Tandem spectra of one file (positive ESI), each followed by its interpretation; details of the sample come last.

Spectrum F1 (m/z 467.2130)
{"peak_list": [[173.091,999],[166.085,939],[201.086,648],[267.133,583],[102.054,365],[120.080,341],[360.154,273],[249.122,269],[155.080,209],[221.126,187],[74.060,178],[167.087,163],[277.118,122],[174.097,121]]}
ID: Ion C21H31N4O8+, likely [M+H]+ of C21H30N4O8; structure open. Class: Polypeptides. Estimated probability 0.99. Retention 2.1 min.
Fragment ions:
74.060: C3H8NO+
102.054: C4H8NO2+
155.080: C7H11N2O2+
166.085: C9H12NO2+
173.091: C7H13N2O3+
201.086: C8H13N2O4+
221.126: C12H17N2O2+
249.122: C13H17N2O3+
267.133: C13H19N2O4+
277.118: C14H17N2O4+
360.154: C18H22N3O5+
Candidates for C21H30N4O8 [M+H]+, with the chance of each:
CC(N)C(=O)NC(CCC(=O)O)C(=O)NC(C(=O)NC(Cc1ccccc1)C(=O)O)C(C)O (0.22)
not listed (0.78)

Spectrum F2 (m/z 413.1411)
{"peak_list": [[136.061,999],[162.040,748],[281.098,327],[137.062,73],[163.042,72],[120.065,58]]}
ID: Putatively N6-Threonylcarbamoyladenosine (C15H20N6O8, [M+H]+): CC(O)C(NC(=O)Nc1ncnc2c1ncn2C1OC(CO)C(O)C1O)C(=O)O. Retention 2.3 min.
Fragment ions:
136.061: C5H6N5+ protonated adenine
162.040: C6H4N5O+
281.098: C10H13N6O4+

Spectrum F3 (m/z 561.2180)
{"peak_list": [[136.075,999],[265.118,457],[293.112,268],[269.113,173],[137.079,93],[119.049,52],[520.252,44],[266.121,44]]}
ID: Ion C26H33N4O10+, likely [M+H]+ of C26H32N4O10; structure open. Class: Polypeptides. Estimated probability 0.97. Retention 1.3 min.
Fragment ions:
119.049: C8H7O+
136.075: C8H10NO+
265.118: C13H17N2O4+
269.113: C12H17N2O5+
293.112: C14H17N2O5+
Candidates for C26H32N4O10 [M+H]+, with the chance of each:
NC(Cc1ccc(O)cc1)C(=O)NC(CCC(=O)O)C(=O)NC(Cc1ccc(O)cc1)C(=O)NC(CO)C(=O)O (in silico) (0.20)
not listed (0.80)

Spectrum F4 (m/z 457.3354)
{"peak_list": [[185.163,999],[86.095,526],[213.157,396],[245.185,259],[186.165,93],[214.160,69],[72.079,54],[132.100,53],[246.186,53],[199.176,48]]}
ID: The ion is C23H45N4O5+. Estimated probability 1.00. Retention 3.8 min.
Fragment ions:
86.095: C5H12N+
132.100: C6H14NO2+
185.163: C10H21N2O+
213.157: C11H21N2O2+
245.185: C12H25N2O3+

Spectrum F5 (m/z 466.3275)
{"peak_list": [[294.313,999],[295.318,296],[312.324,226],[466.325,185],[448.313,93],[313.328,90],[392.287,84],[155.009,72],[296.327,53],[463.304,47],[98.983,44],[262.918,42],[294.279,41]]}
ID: Ion C23H49NO6P+, likely [M+H]+ of C23H48NO6P; structure open. Class: Glycerophospholipids. Estimated probability 0.98. Retention 7.2 min.
Fragment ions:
98.983: H4O4P+
155.009: C3H8O5P+
294.313: C20H40N+
312.324: C20H42NO+
392.287: C20H43NO4P+ (loss of C3H6O2)
448.313: C23H47NO5P+ (loss of H2O)
466.325: precursor
Candidates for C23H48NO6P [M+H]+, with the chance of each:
CCCCCCCCC=CCCCCCCCCNCCOP(=O)(O)OCC(O)CO (in silico) (0.09)
not listed (0.91)

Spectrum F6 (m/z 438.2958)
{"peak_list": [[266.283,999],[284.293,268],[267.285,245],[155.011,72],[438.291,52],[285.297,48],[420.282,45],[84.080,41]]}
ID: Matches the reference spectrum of LPE O-16:1: C21H44NO6P, ion [M+H]+. Compound class: ether lysophosphatidylethanolamine. Retention 6.6 min.
Fragment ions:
84.080: C5H10N+
266.283: C18H36N+
284.293: C18H38NO+
438.291: precursor

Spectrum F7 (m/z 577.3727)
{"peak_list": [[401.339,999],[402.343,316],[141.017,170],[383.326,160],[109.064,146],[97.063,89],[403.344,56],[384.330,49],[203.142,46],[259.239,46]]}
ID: Ion C33H53O8+, likely [M+H]+ of C33H52O8; structure open. Class: Steroids and steroid derivatives. Estimated probability 0.91. Retention 6.5 min.
Fragment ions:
109.064: C7H9O+
141.017: C6H5O4+
203.142: C14H19O+
259.239: C19H31+
383.326: C27H43O+
401.339: C27H45O2+
Candidates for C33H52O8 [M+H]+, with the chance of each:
CC(CCCC(C)C1CCC2C3CCC4=CC(=O)CCC4(C)C3CCC12C)COC1OC(C(=O)O)C(O)C(O)C1O (in silico) (0.13)
not listed (0.87)

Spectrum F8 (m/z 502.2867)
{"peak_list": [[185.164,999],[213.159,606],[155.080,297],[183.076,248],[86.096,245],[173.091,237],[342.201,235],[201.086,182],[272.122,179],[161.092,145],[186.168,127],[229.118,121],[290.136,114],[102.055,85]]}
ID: Ion C22H40N5O8+, likely [M+H]+ of C22H39N5O8; structure open. Class: Polypeptides. Estimated probability 0.97. Retention 1.7 min.
Fragment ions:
86.096: C5H12N+
102.055: C4H8NO2+
155.080: C7H11N2O2+
161.092: C6H13N2O3+
173.091: C7H13N2O3+
183.076: C8H11N2O3+
185.164: C10H21N2O+
201.086: C8H13N2O4+
213.159: C11H21N2O2+
229.118: C13H15N3O+•
272.122: C11H18N3O5+

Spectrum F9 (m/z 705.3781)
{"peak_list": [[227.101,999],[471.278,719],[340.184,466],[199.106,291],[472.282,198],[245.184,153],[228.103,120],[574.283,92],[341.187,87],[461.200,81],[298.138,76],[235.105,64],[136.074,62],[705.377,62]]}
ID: Best formula C43H49FN4O4 as [M+H]+; not identified further. Retention 3.6 min.
Fragment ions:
199.106: C9H15N2O3+
227.101: C10H15N2O4+
235.105: C12H15N2O3+
245.184: C12H25N2O3+
340.184: C19H24N4O2+•
461.200: C31H26FN2O+
705.377: precursor

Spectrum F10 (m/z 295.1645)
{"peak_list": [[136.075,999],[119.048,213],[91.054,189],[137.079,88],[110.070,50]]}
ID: [M+H]+ of C15H22N2O4: H-Tyr-Leu-OH, CC(C)CC(NC(=O)C(N)Cc1ccc(O)cc1)C(=O)O, or an isomer much like it. Class: Carboxylic acids and derivatives. Estimated probability 0.95. Retention 2.0 min.
Fragment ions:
91.054: C7H7+
119.048: C8H7O+
136.075: C8H10NO+
Candidates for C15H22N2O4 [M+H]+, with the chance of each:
H-Tyr-Leu-OH, CC(C)CC(NC(=O)C(N)Cc1ccc(O)cc1)C(=O)O (0.41)
H-Tyr-Ile-OH, CCC(C)C(NC(=O)C(N)Cc1ccc(O)cc1)C(=O)O (0.09)
not listed (0.50)

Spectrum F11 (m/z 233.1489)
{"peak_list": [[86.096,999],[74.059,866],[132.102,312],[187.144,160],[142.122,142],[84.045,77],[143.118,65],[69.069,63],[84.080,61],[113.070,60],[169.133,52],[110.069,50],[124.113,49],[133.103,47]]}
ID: Ion C10H21N2O4+, likely [M+H]+ of C10H20N2O4; structure open. Class: Carboxylic acids and derivatives. Estimated probability 0.98. Retention 0.5 min.
Fragment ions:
69.069: C5H9+
74.059: C3H8NO+
84.045: C4H6NO+
84.080: C5H10N+
86.096: C5H12N+
113.070: C5H9N2O+
132.102: C6H14NO2+
142.122: C8H16NO+ (loss of C2H5NO3)
143.118: C7H15N2O+ (loss of C3H6O3)
169.133: C9H17N2O+ (loss of CH2O2 + H2O)
187.144: C9H19N2O2+ (loss of CH2O2)
Candidates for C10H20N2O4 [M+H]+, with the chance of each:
Thr-Ile, CCC(C)C(NC(=O)C(N)C(C)O)C(=O)O (0.18)
Threonylleucine, CC(C)CC(NC(=O)C(N)C(C)O)C(=O)O (0.06)
not listed (0.76)

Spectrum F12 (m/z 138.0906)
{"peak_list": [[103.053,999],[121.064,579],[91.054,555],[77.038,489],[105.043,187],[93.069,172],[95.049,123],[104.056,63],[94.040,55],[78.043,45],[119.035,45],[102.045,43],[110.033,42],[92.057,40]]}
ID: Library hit: Tyramine; C8H11NO; [M+H]+; C(CN)c1ccc(O)cc1. Compound class: Benzenoids > Benzene and substituted derivatives. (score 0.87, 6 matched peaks). Retention 0.4 min.
Fragment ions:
77.038: C6H5+ phenyl
91.054: C7H7+ benzyl/tropylium
93.069: C7H9+ (loss of CH3NO)
95.049: C6H7O+ (loss of C2H5N)
103.053: C8H7+ (loss of H2O + NH3)
121.064: C8H9O+ (loss of NH3)

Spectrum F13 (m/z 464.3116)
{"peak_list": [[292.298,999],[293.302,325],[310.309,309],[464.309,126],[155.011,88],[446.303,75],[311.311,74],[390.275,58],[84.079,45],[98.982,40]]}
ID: Ion C23H47NO6P+, likely [M+H]+ of C23H46NO6P; structure open. Class: Glycerophospholipids. Estimated probability 0.99. Retention 6.7 min.
Fragment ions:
84.079: C5H10N+
292.298: C20H38N+
310.309: C20H40NO+
390.275: C20H41NO4P+ (loss of C3H6O2)
464.309: precursor
Candidates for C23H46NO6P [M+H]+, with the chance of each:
CCCCCC=CCC=CCCCCCCCCNCCOP(=O)(O)OCC(O)CO (in silico) (0.14)
not listed (0.86)

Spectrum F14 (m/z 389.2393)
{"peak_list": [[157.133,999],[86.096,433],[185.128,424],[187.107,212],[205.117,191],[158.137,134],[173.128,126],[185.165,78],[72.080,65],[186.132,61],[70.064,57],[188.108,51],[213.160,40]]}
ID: Ion C17H33N4O6+, likely [M+H]+ of C17H32N4O6; structure open. Estimated probability 0.99. Retention 1.4 min.
Fragment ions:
70.064: C4H8N+
72.080: C4H10N+
86.096: C5H12N+
157.133: C8H17N2O+
173.128: C8H17N2O2+
185.128: C9H17N2O2+
187.107: C8H15N2O3+
205.117: C8H17N2O4+

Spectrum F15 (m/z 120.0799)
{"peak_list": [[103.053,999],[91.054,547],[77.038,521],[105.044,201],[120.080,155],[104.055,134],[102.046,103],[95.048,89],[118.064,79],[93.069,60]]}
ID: The ion is C8H10N+. Estimated probability 1.00. Retention 0.5 min.
Fragment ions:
77.038: C6H5+ (loss of C2H5N)
91.054: C7H7+ (loss of CH3N)
93.069: C7H9+ (loss of HCN)
102.046: C8H6+•
103.053: C8H7+ (loss of NH3)

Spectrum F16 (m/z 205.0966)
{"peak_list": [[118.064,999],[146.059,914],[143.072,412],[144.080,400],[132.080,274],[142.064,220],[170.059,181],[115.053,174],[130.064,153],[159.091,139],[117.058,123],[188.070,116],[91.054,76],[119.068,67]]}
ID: Level 2: Tryptophan | C11H12N2O2 | [M+H]+ | NC(Cc1c[nH]c2ccccc12)C(=O)O. Compound class: Organoheterocyclic compounds / Indoles and derivatives. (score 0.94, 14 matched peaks). Retention 0.9 min.
Fragment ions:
91.054: C7H7+
115.053: C9H7+ (loss of C2H6N2O2)
118.064: C8H8N+ (loss of C3H5NO2)
130.064: C9H8N+ indolylmethyl (quinolinium)
132.080: C9H10N+ (loss of C2H3NO2)
142.064: C10H8N+ (loss of CH5NO2)
143.072: C10H9N+•
144.080: C10H10N+ (loss of CH3NO2)
146.059: C9H8NO+ (loss of C2H5NO)
159.091: C10H11N2+ tryptophan immonium
170.059: C11H8NO+ (loss of H2O + NH3)
188.070: C11H10NO2+ (loss of NH3)

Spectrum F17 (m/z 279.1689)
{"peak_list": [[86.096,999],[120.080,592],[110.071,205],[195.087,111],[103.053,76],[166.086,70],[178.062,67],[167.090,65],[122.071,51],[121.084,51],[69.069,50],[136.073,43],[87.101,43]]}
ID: [M+H]+ of C15H22N2O3. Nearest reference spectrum H-Leu-Phe-OH, CC(C)CC(N)C(=O)NC(Cc1ccccc1)C(=O)O; the fit is partial, so an isomer is as likely. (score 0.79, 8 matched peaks). Retention 2.8 min.
Fragment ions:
69.069: C5H9+
86.096: C5H12N+
166.086: C9H12NO2+

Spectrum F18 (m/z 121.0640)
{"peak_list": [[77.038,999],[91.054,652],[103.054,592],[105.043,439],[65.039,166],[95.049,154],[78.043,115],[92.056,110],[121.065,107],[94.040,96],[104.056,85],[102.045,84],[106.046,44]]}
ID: The ion is C8H9O+. Estimated probability 1.00. Retention 0.4 min.
Fragment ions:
65.039: C5H5+ (loss of C3H4O)
77.038: C6H5+ (loss of C2H4O)
91.054: C7H7+ (loss of CH2O)
95.049: C6H7O+ (loss of C2H2)
103.054: C8H7+ (loss of H2O)
121.065: precursor

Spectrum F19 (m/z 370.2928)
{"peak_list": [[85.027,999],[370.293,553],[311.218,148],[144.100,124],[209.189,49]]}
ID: Fragments are those of a acylcarnitine. Mass fits CAR 14:1, C21H39NO4, as [M+H]+. Retention 5.7 min.
Fragment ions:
85.027: C4H5O2+
209.189: C14H25O+
311.218: C18H31O4+ (loss of C3H9N)
370.293: precursor

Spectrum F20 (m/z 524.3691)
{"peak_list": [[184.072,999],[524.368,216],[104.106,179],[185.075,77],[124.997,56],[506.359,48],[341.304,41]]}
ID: [M+H]+ of LPC 18:0, C26H54NO7P (rule-based lipid annotation). Branching and the place of the chain on the backbone are not determined. Retention 7.2 min.
Fragment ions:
104.106: C5H14NO+
184.072: C5H15NO4P+
341.304: C21H41O3+
506.359: C26H53NO6P+ (loss of H2O)
524.368: precursor

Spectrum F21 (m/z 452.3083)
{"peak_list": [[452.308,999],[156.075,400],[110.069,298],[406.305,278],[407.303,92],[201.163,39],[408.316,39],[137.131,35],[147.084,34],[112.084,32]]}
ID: Ion C24H42N3O5+, likely [M+H]+ of C24H41N3O5; structure open. Class: Carboxylic acids and derivatives. Estimated probability 0.94. Retention 4.4 min.
Fragment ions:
110.069: C5H8N3+
137.131: C10H17+
156.075: C6H10N3O2+
201.163: C15H21+
406.305: C23H40N3O3+ (loss of CH2O2)
408.316: C23H42N3O3+ (loss of CO2)
452.308: precursor
Candidates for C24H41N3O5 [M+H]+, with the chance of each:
O=C(O)CCCCCCCCCCCCCCCCC(=O)NC(Cc1cnc[nH]1)C(=O)O (in silico) (0.12)
O=C(CCCCCCCC1OC1CCCCCCCCO)NC(Cc1cnc[nH]1)C(=O)O (in silico) (0.04)
not listed (0.84)

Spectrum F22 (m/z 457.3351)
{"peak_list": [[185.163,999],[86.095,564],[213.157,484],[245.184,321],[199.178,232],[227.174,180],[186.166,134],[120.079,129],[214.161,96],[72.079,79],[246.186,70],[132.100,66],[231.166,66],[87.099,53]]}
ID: Ion C23H45N4O5+, likely [M+H]+ of C23H44N4O5; structure open. Estimated probability 0.98. Retention 3.7 min.
Fragment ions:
86.095: C5H12N+
132.100: C6H14NO2+
185.163: C10H21N2O+
199.178: C11H23N2O+
213.157: C11H21N2O2+
227.174: C12H23N2O2+
245.184: C12H25N2O3+

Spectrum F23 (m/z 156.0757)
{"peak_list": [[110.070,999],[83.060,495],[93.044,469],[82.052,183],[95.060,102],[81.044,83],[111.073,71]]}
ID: [M+H]+, C6H9N3O2, NC(Cc1cnc[nH]1)C(=O)O, histidine [level 2]. Compound class: Organic acids and derivatives > Carboxylic acids and derivatives. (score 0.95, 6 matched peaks). Retention 0.2 min.
Fragment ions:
81.044: C4H5N2+ (loss of C2H5NO2)
83.060: C4H7N2+ (loss of C2H3NO2)
93.044: C5H5N2+ (loss of CH5NO2)
95.060: C5H7N2+ (loss of CH3NO2)
110.070: C5H8N3+ histidine immonium

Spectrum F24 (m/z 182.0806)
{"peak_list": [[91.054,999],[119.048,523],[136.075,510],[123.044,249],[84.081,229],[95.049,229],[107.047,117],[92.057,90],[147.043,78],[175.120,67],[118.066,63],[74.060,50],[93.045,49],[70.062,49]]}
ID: [M+H]+ of C9H11NO3. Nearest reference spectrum Tyrosine, NC(Cc1ccc(O)cc1)C(=O)O; the fit is partial, so an isomer is as likely. Ambiguous: 3-Hydroxyphenylalanine (NC(Cc1cccc(O)c1)C(=O)O) fits too. Class: Organic acids and derivatives > Carboxylic acids and derivatives. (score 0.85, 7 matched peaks). Retention 0.3 min.
Fragment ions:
91.054: C7H7+ (loss of C2H5NO3)
95.049: C6H7O+ (loss of C3H5NO2)
107.047: C7H7O+ (loss of C2H5NO2)
119.048: C8H7O+ (loss of CH5NO2)
136.075: C8H10NO+ (loss of CH2O2)

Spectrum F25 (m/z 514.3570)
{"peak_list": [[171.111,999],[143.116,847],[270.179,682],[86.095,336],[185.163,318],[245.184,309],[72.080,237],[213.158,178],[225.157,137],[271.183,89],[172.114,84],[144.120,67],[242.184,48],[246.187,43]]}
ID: Ion C25H48N5O6+, likely [M+H]+ of C25H47N5O6; structure open. Estimated probability 0.99. Retention 3.9 min.
Fragment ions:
72.080: C4H10N+
86.095: C5H12N+
143.116: C7H15N2O+
171.111: C8H15N2O2+
185.163: C10H21N2O+
213.158: C11H21N2O2+
225.157: C12H21N2O2+
242.184: C12H24N3O2+
245.184: C12H25N2O3+
270.179: C13H24N3O3+

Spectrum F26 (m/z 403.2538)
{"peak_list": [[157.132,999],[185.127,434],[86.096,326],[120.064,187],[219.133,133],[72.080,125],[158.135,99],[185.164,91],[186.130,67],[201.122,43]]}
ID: Ion C18H35N4O6+, likely [M+H]+ of C18H34N4O6; structure open. Estimated probability 0.95. Retention 2.7 min.
Fragment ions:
72.080: C4H10N+
86.096: C5H12N+
120.064: C4H10NO3+
157.132: C8H17N2O+
185.127: C9H17N2O2+
185.164: C10H21N2O+
201.122: C9H17N2O3+
219.133: C9H19N2O4+

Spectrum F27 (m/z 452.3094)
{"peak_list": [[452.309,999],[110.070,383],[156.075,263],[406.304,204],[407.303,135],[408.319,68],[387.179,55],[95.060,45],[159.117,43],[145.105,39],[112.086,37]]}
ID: Ion C24H42N3O5+, likely [M+H]+ of C24H41N3O5; structure open. Class: Carboxylic acids and derivatives. Estimated probability 0.94. Retention 4.4 min.
Fragment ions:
95.060: C5H7N2+
110.070: C5H8N3+
112.086: C5H10N3+
156.075: C6H10N3O2+
406.304: C23H40N3O3+ (loss of CH2O2)
408.319: C23H42N3O3+ (loss of CO2)
452.309: precursor
Candidates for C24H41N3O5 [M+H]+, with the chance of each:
O=C(O)CCCCCCCCCCCCCCCCC(=O)NC(Cc1cnc[nH]1)C(=O)O (in silico) (0.12)
O=C(CCCCCCCC1OC1CCCCCCCCO)NC(Cc1cnc[nH]1)C(=O)O (in silico) (0.04)
not listed (0.84)

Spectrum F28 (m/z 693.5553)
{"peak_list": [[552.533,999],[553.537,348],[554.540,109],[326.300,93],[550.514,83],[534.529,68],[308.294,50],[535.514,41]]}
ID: [M+H]+ of PE-Cer 35:0;O3, C37H77N2O7P. Estimated probability 0.92. Retention 7.3 min.
Fragment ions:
308.294: C20H38NO+
535.514: C34H67N2O2+
550.514: C35H68NO3+
552.533: C35H70NO3+

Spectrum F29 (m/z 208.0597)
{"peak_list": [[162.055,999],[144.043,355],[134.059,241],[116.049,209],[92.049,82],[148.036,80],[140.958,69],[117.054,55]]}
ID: Ion C10H10NO4+, likely [M+H]+ of C10H9NO4; structure open. Class: Indoles and derivatives. Estimated probability 0.99. Retention 1.6 min.
Fragment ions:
92.049: C6H6N+
116.049: C8H6N+ (loss of C2H4O4)
134.059: C8H8NO+ (loss of C2H2O3)
144.043: C9H6NO+ (loss of CH2O2 + H2O)
162.055: C9H8NO2+ (loss of CH2O2)
Candidates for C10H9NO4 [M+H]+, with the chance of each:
2-(7-hydroxy-2-oxo-1,3-dihydroindol-3-yl)acetic acid, O=C(O)CC1C(=O)Nc2c(O)cccc21 (0.14)
2-(6-hydroxy-2-oxo-1,3-dihydroindol-3-yl)acetic acid, O=C(O)CC1C(=O)Nc2cc(O)ccc21 (0.05)
2-(5-hydroxy-2-oxo-1,3-dihydroindol-3-yl)acetic acid, O=C(O)CC1C(=O)Nc2ccc(O)cc21 (in silico) (0.03)
not listed (0.78)

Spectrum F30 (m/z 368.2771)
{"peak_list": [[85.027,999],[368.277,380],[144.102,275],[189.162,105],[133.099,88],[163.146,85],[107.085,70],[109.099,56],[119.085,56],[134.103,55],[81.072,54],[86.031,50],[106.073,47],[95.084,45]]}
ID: The ion is C21H38NO4+. Class: Fatty Acyls. Estimated probability 1.00. Retention 5.5 min.
Fragment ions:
85.027: C4H5O2+
95.084: C7H11+
107.085: C8H11+
109.099: C8H13+
119.085: C9H11+
133.099: C10H13+
144.102: C7H14NO2+
163.146: C12H19+
189.162: C14H21+
368.277: precursor

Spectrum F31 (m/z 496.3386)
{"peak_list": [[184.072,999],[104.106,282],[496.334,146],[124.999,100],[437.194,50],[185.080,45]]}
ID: [M+H]+ of LPC 16:0, C24H50NO7P (rule-based lipid annotation). Retention 6.5 min.
Fragment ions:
104.106: C5H14NO+
124.999: C2H6O4P+
184.072: C5H15NO4P+
185.080: C9H13O4+
496.334: precursor

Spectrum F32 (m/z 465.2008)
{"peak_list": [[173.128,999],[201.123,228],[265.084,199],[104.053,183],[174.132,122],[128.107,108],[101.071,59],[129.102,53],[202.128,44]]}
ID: Ion C18H33N4O8S+, likely [M+H]+ of C18H32N4O8S; structure open. Class: Carboxylic acids and derivatives. Estimated probability 1.00. Retention 0.7 min.
Fragment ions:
104.053: C4H10NS+
128.107: C7H14NO+
129.102: C6H13N2O+
173.128: C8H17N2O2+
201.123: C9H17N2O3+
265.084: C9H17N2O5S+
Candidates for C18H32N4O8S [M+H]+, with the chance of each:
CSCCC(NC(=O)C(NC(=O)C(N)C(C)O)C(C)C)C(=O)NC(CC(=O)O)C(=O)O (in silico) (0.19)
not listed (0.81)

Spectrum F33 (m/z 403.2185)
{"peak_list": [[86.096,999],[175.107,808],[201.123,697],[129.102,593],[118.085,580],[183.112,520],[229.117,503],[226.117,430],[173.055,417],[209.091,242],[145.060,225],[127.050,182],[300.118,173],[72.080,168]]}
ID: Ion C17H31N4O7+, likely [M+H]+ of C17H30N4O7; structure open. Estimated probability 1.00. Retention 2.2 min.
Fragment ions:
72.080: C4H10N+
86.096: C5H12N+
118.085: C5H12NO2+
127.050: C5H7N2O2+
129.102: C6H13N2O+
145.060: C5H9N2O3+
173.055: C6H9N2O4+
175.107: C7H15N2O3+
183.112: C9H15N2O2+
201.123: C9H17N2O3+
209.091: C10H13N2O3+
226.117: C10H16N3O3+
229.117: C10H17N2O4+
Candidates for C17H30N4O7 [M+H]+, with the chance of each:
CC(C)CC(N)C(=O)NC(CC(=O)O)C(=O)NCC(=O)NC(C(=O)O)C(C)C (in silico) (0.09)
CCC(C)C(N)C(=O)NC(CC(=O)O)C(=O)NCC(=O)NC(C(=O)O)C(C)C (in silico) (0.08)
not listed (0.83)

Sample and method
Organism or sample type: Mus musculus
MS platform: maXis
Treatment: Salmonella infection
Time: day 15
Health: unhealthy (Salmonella infected)
Sex: female
Extract: 50% methanol
Material: feces
Method: C18 reverse phase, positive ESI, Bruker maXis Impact
Dataset: SEED - Mouse Fecal Samples
Accession: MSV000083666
